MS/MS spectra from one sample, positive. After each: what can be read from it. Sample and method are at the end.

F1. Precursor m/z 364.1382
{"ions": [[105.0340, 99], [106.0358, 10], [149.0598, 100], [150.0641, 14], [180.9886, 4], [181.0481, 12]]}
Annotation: C18H22NO7+; most likely C18H18O7 as [M+NH4]+. No structure assigned. (p = 0.97). Eluted at 363 s.
Annotated peaks: 105.0340 = C7H5O+ | 149.0598 = C9H9O2+ | 181.0481 = C9H9O4+

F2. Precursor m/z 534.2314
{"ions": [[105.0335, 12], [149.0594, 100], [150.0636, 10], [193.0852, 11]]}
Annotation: C27H36NO10+; most likely C27H32O10 as [M+NH4]+. No structure assigned. Class: Benzene and substituted derivatives. (p = 0.96). Eluted at 405 s.
Ranked candidates for C27H32O10 [M+NH4]+: 0.20 O=C(CCCC(=O)OCCOCCOC(=O)c1ccccc1)OCCOCCOC(=O)c1ccccc1 (in silico) | 0.80 other
Annotated peaks: 105.0335 = C7H5O+ | 149.0594 = C9H9O2+ | 193.0852 = C11H13O3+

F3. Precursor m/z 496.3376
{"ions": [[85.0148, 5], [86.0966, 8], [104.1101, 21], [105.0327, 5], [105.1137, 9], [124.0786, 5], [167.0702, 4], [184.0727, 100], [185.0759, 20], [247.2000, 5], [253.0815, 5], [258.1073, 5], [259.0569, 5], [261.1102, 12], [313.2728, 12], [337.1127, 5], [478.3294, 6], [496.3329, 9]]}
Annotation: The ion is C24H51NO7P+. (p = 1.00). Eluted at 405 s.
Annotated peaks: 86.0966 = C5H12N+ | 105.0327 = C7H5O+ | 167.0702 = C9H11O3+ | 184.0727 = C5H15NO4P+ | 253.0815 = C9H18O6P+ | 313.2728 = C19H37O3+ | 478.3294 = C24H49NO6P+ (loss of H2O) | 496.3329 = C24H51NO7P+ precursor

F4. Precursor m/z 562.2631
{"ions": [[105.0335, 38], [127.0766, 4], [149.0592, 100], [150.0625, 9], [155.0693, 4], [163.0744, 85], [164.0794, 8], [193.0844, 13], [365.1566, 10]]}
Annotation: C29H40NO10+; most likely C29H36O10 as [M+NH4]+. No structure assigned. (p = 0.90). Eluted at 441 s.
Annotated peaks: 105.0335 = C7H5O+ | 149.0592 = C9H9O2+ | 155.0693 = C8H11O3+ | 163.0744 = C10H11O2+ | 193.0844 = C11H13O3+ | 365.1566 = C19H25O7+

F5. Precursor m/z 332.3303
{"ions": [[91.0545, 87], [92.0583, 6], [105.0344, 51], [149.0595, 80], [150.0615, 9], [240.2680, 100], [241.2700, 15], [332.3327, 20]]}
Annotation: The ion is C23H42N+. Class: Benzene and substituted derivatives. (p = 1.00). Eluted at 444 s.
Annotated peaks: 91.0545 = C7H7+ | 240.2680 = C16H34N+ (loss of C7H8) | 332.3327 = C23H42N+ precursor

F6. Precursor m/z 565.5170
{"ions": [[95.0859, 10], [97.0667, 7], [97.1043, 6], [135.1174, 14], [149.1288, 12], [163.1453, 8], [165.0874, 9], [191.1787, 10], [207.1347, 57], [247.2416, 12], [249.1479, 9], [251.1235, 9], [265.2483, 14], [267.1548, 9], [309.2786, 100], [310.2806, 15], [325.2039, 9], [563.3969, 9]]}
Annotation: The ion is C36H69O4+. Class: Fatty Acyls. (p = 0.98). Eluted at 543 s.
Annotated peaks: 95.0859 = C7H11+ | 135.1174 = C10H15+ | 191.1787 = C14H23+ | 247.2416 = C18H31+ | 309.2786 = C20H37O2+

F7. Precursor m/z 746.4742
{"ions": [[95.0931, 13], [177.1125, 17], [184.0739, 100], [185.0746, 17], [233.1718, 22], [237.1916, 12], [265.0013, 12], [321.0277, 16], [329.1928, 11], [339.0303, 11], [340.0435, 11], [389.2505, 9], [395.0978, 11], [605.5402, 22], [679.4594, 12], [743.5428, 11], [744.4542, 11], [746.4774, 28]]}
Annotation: Fragments are those of a phosphatidylcholine. Mass fits PC 34:8, C42H68NO8P, as [M+H]+. Eluted at 576 s.

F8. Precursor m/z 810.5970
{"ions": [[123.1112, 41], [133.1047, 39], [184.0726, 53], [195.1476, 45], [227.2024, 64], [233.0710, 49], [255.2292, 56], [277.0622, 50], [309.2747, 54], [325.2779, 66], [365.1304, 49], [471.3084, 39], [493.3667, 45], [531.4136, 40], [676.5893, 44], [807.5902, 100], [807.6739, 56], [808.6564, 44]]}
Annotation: Fragments are those of a phosphatidylcholine. Mass fits PC 38:4, C46H84NO8P, as [M+H]+. Eluted at 689 s.
Annotated peaks: 184.0726 = C5H15NO4P+ | 277.0622 = C14H14O4P+ | 471.3084 = C22H48O8P+ | 493.3667 = C29H52NO3P+• | 531.4136 = C30H60O5P+ | 676.5893 = C43H81O3P+•

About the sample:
Source: Homo sapiens
Mass spectrometer: maXis
Study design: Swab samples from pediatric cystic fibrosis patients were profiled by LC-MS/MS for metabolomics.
Method: maXis LC-MS/MS
Clinical group: pediatric cystic fibrosis
Project: Pediatric CF samples
Tags: Cystic fibrosis, pediatric
